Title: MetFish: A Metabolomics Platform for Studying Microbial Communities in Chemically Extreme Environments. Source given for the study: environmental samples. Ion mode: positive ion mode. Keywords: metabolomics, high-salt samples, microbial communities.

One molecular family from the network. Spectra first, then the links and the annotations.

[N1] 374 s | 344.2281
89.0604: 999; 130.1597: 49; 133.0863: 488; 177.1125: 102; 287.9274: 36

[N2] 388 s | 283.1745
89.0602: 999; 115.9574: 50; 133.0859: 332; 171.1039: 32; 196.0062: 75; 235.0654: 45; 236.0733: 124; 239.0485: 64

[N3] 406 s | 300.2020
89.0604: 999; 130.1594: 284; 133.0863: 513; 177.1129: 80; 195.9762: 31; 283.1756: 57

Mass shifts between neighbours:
N1 = N3 +C2H4O (44.0260)
N1 = N2 +C2H7NO (61.0535)

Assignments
N1: [M+NH4]+ of C14H30O8: heptaethylene glycol, OCCOCCOCCOCCOCCOCCOCCO. Likely class: Organooxygen compounds.
N3: Composition C12H30NO7+; not identified further. Likely class: Organooxygen compounds.
N2: Level 3: C12H26O7 | [M+H]+ | Hexaethylene glycol or isomer | OCCOCCOCCOCCOCCOCCO. Belongs to Organic oxygen compounds > Organooxygen compounds.
